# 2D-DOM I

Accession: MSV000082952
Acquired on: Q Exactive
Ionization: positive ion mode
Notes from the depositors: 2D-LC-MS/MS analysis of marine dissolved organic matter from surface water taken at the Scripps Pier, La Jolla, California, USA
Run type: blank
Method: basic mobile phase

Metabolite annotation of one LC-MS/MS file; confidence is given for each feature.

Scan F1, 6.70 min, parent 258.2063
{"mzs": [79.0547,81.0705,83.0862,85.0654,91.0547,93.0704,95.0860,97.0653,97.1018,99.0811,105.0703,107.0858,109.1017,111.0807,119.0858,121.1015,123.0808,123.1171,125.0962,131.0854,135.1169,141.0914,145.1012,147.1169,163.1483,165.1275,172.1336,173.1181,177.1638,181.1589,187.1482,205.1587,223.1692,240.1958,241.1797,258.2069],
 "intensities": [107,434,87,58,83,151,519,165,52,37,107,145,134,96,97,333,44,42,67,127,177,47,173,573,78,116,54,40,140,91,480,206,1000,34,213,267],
 "ann": ["C6H7+","C6H9+","C6H11+","C5H9O+","C7H7+","C7H9+","C7H11+","C6H9O+","C7H13+","","C8H9+","C8H11+","C8H13+","C7H11O+","C9H11+","C9H13+","C8H11O+","C9H15+","C8H13O+","C10H11+","C10H15+","C8H13O2+","C11H13+","C11H15+","C12H19+","C11H17O+","C9H18NO2+","C9H17O3+","C13H21+","C12H21O+","C14H19+","C14H21O+","C14H23O2+","","C14H25O3+","C14H28NO3+ precursor"]}
Call: The ion is C14H28NO3+. (p = 1.00)

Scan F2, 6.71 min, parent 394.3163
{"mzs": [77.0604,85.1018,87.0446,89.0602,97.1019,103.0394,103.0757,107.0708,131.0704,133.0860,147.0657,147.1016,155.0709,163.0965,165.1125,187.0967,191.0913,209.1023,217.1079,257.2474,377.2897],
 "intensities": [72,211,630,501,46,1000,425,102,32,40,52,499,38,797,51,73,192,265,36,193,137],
 "ann": ["C3H9O2+","C6H13+","C4H7O2+","C4H9O2+","C7H13+","C4H7O3+","C5H11O2+","C4H11O3+","","","C6H11O4+","C7H15O3+","","C7H15O4+","C7H17O4+","C9H15O4+","C8H15O5+","C8H17O6+","","C16H33O2+","C20H41O6+"]}
Call: C20H44NO6+; most likely C20H40O6 as [M+NH4]+. No structure assigned. (p = 0.91).
Possible structures for C20H40O6 [M+NH4]+ (probability): 2-[2-[2-(2-dodecoxyethoxy)ethoxy]ethoxy]acetic acid, CCCCCCCCCCCCOCCOCCOCCOCC(=O)O: 37%; none of these: 63%

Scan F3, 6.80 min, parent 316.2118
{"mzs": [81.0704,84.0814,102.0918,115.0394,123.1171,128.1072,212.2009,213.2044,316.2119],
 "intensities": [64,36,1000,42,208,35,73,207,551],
 "ann": ["C6H9+","","C5H12NO+","C5H7O3+","C9H15+","","C13H26NO+","","C16H30NO5+ precursor"]}
Call: C16H30NO5+; most likely C16H29NO5 as [M+H]+. No structure assigned. (p = 0.89).
Possible structures for C16H29NO5 [M+H]+ (probability): COC(=O)CCC(=O)OCCN1C(C)(C)CC(O)CC1(C)C: 11%; CC1(C)CC(OC(=O)CCCC(=O)O)CC(C)(C)N1CCO (in silico): 3%; COC(=O)CCC(=O)OC1CC(C)(C)N(CCO)C(C)(C)C1 (in silico): 3%; none of these: 83%

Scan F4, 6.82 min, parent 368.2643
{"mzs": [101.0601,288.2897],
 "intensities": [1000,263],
 "ann": ["C5H9O2+",""]}
Call: The ion is C17H38NO7+. (p = 0.97)

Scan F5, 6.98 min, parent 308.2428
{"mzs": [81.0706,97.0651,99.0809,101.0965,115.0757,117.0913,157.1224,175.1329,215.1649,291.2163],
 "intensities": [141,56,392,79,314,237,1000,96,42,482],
 "ann": ["C6H9+","C6H9O+","C6H11O+","C6H13O+","C6H11O2+","C6H13O2+","C9H17O2+","C9H19O3+","C12H23O3+",""]}
Call: C15H34NO5+; most likely C15H30O5 as [M+NH4]+. No structure assigned. (p = 0.92)

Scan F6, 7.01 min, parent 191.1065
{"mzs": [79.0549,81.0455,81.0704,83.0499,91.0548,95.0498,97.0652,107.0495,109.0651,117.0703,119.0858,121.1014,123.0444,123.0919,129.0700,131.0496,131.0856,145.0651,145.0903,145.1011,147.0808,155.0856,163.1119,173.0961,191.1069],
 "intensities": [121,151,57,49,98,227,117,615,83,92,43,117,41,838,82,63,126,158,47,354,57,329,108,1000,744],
 "ann": ["C6H7+","","C6H9+","","C7H7+","C6H7O+","C6H9O+","C7H7O+","C7H9O+","C9H9+","C9H11+","C9H13+","C7H7O2+","","C10H9+","C9H7O+","C10H11+","C10H9O+","","C11H13+","C10H11O+","C12H11+","C11H15O+","C12H13O+","C12H15O2+ precursor"]}
Call: The ion is C12H15O2+. (p = 1.00)

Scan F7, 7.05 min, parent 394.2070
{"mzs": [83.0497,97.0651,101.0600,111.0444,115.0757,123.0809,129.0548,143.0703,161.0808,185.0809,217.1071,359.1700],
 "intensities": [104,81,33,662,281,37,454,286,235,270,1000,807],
 "ann": ["C5H7O+","C6H9O+","","C6H7O2+","C6H11O2+","","C6H9O3+","C7H11O3+","C7H13O4+","C9H13O4+","C10H17O5+","C17H27O8+"]}
Call: C17H32NO9+; most likely C17H28O9 as [M+NH4]+. No structure assigned. (p = 1.00)

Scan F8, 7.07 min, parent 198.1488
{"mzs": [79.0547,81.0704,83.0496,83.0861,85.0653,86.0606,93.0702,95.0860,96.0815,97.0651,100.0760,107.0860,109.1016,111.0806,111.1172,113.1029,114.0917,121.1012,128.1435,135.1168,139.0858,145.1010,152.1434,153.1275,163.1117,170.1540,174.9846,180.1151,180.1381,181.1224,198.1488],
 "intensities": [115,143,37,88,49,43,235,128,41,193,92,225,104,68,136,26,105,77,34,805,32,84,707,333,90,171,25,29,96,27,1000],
 "ann": ["C6H7+","C6H9+","C5H7O+","C6H11+","C5H9O+","C4H8NO+","C7H9+","C7H11+","C6H10N+","C6H9O+","C5H10NO+","C8H11+","C8H13+","C7H11O+","C8H15+","","C6H12NO+","C9H13+","C8H18N+","C10H15+","","C11H13+","C10H18N+","C10H17O+","C11H15O+","C10H20NO+","","","C11H18NO+","","C11H20NO2+ precursor"]}
Call: The ion is C11H20NO2+. (p = 1.00)

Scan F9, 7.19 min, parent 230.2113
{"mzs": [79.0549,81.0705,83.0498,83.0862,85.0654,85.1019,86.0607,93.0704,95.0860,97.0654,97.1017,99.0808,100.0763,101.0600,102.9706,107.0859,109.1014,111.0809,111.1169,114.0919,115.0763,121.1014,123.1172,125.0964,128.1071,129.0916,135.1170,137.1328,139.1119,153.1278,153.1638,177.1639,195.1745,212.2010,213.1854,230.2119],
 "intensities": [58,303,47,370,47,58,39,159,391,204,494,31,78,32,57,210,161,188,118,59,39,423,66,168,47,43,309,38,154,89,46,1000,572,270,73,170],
 "ann": ["C6H7+","C6H9+","C5H7O+","C6H11+","C5H9O+","C6H13+","","C7H9+","C7H11+","C6H9O+","C7H13+","","C5H10NO+","","","C8H11+","C8H13+","C7H11O+","C8H15+","C6H12NO+","","C9H13+","C9H15+","C8H13O+","C7H14NO+","C7H13O2+","C10H15+","","","C10H17O+","C11H21+","C13H21+","C13H23O+","C13H26NO+","C13H25O2+","C13H28NO2+ precursor"]}
Call: The ion is C13H28NO2+. (p = 0.99)

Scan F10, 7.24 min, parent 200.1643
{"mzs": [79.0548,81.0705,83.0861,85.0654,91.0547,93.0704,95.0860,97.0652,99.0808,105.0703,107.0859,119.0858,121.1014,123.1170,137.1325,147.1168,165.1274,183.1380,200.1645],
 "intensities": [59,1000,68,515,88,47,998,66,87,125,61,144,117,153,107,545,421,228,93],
 "ann": ["C6H7+","C6H9+","C6H11+","C5H9O+","C7H7+","C7H9+","C7H11+","C6H9O+","C6H11O+","C8H9+","C8H11+","C9H11+","C9H13+","C9H15+","C10H17+","C11H15+","C11H17O+","C11H19O2+","C11H22NO2+ precursor"]}
Call: The ion is C11H22NO2+. (p = 0.96)

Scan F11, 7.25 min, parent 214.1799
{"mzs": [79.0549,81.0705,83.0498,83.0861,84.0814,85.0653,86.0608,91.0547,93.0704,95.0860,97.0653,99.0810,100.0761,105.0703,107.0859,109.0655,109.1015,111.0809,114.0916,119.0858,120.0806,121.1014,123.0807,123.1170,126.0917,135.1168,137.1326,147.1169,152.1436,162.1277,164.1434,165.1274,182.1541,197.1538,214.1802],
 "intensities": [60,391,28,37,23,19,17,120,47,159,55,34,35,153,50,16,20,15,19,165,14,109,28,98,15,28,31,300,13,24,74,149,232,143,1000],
 "ann": ["C6H7+","C6H9+","C5H7O+","C6H11+","C5H10N+","C5H9O+","C4H8NO+","C7H7+","C7H9+","C7H11+","C6H9O+","C6H11O+","C5H10NO+","C8H9+","C8H11+","C7H9O+","C8H13+","","C6H12NO+","C9H11+","","C9H13+","","C9H15+","","C10H15+","C10H17+","C11H15+","","C11H16N+","C11H18N+","C11H17O+","C11H20NO+","C12H21O2+","C12H24NO2+ precursor"]}
Call: The ion is C12H24NO2+. (p = 1.00)

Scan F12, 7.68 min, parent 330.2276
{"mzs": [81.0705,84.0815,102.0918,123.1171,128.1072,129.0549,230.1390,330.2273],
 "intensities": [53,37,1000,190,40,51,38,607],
 "ann": ["C6H9+","","C5H12NO+","C9H15+","C7H14NO+","C6H9O3+","","C17H32NO5+ precursor"]}
Call: C17H32NO5+; most likely C17H31NO5 as [M+H]+. No structure assigned. (p = 0.90).
Possible structures for C17H31NO5 [M+H]+ (probability): CCOC(=O)CCC(=O)OC1CC(C)(C)N(CCO)C(C)(C)C1 (in silico): 20%; CCOC(=O)CCC(=O)OC(C)N1C(C)(C)CC(O)CC1(C)C: 3%; none of these: 77%

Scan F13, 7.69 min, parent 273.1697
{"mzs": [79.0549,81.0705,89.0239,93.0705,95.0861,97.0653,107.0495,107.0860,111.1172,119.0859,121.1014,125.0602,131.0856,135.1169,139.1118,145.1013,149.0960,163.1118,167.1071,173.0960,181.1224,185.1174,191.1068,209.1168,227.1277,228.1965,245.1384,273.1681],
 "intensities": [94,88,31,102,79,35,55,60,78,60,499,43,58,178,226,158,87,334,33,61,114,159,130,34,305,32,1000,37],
 "ann": ["C6H7+","C6H9+","","C7H9+","C7H11+","","C7H7O+","C8H11+","C8H15+","C9H11+","C9H13+","C7H9O2+","C10H11+","C10H15+","C9H15O+","C11H13+","C10H13O+","C11H15O+","","C12H13O+","C11H17O2+","C10H17O3+","C12H15O2+","","C12H19O4+","","C12H21O5+","C14H25O5+ precursor"]}
Call: C14H25O5+; most likely C14H24O5 as [M+H]+. No structure assigned. (p = 0.98)

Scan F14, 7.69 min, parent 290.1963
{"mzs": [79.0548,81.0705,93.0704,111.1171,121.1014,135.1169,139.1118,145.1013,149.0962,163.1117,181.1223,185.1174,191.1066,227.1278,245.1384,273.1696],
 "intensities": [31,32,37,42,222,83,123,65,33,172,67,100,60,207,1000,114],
 "ann": ["","","","C8H15+","C9H13+","C10H15+","C9H15O+","C11H13+","","C11H15O+","C11H17O2+","C10H17O3+","C12H15O2+","C12H19O4+","C12H21O5+","C14H25O5+"]}
Call: The ion is C14H28NO5+. (p = 1.00)

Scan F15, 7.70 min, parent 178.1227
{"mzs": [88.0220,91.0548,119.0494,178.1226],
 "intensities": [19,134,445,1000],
 "ann": ["","C7H7+","C8H7O+","C11H16NO+ precursor"]}
Call: The ion is C11H16NO+. (p = 1.00).
Possible structures for C11H16NO [M]+ (probability): [(E)-2-(4-hydroxyphenyl)ethenyl]-trimethylazanium, C[N+](C)(C)C=Cc1ccc(O)cc1: 12%; trimethyl(phenacyl)azanium, C[N+](C)(C)CC(=O)c1ccccc1: 10%; trimethyl-(4-methylbenzoyl)azanium, Cc1ccc(C(=O)[N+](C)(C)C)cc1: 6%; (2-formylphenyl)methyl-trimethylazanium, C[N+](C)(C)Cc1ccccc1C=O: 5%; none of these: 67%

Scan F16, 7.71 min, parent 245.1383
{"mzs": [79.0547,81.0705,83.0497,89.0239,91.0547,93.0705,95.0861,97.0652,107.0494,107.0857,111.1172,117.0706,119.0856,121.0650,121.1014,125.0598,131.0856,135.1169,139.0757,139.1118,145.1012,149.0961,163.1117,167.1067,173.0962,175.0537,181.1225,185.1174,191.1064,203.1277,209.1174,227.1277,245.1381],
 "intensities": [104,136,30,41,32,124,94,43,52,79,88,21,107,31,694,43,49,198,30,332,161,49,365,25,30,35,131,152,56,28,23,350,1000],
 "ann": ["C6H7+","C6H9+","C5H7O+","C3H5O3+","C7H7+","C7H9+","C7H11+","C6H9O+","C7H7O+","C8H11+","C8H15+","","C9H11+","C8H9O+","C9H13+","C7H9O2+","C10H11+","C10H15+","C8H11O2+","C9H15O+","C11H13+","C10H13O+","C11H15O+","","C12H13O+","","C11H17O2+","C10H17O3+","C12H15O2+","C10H19O4+","","C12H19O4+","C12H21O5+ precursor"]}
Call: The ion is C12H21O5+. (p = 1.00) Co-elutes with F13, which gives this ion as a fragment: possibly formed in the source.

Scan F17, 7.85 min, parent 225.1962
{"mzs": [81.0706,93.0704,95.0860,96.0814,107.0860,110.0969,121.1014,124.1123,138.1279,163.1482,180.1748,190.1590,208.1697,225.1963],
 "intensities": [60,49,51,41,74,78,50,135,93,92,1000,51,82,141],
 "ann": ["C6H9+","C7H9+","C7H11+","C6H10N+","C8H11+","C7H12N+","C9H13+","C8H14N+","C9H16N+","C12H19+","C12H22N+","C13H20N+","C13H22NO+","C13H25N2O+ precursor"]}
Call: C13H25N2O+; most likely C13H24N2O as [M+H]+. No structure assigned. (p = 0.73)

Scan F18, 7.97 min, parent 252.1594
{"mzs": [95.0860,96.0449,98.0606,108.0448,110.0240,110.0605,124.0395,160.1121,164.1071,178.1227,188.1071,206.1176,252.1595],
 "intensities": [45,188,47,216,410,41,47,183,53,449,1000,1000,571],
 "ann": ["C7H11+","C5H6NO+","C5H8NO+","C6H6NO+","C5H4NO2+","C6H8NO+","C6H6NO2+","C11H14N+","C10H14NO+","C11H16NO+","C12H14NO+","C12H16NO2+","C14H22NO3+ precursor"]}
Call: C14H22NO3+; most likely C14H21NO3 as [M+H]+. No structure assigned. (p = 0.80)
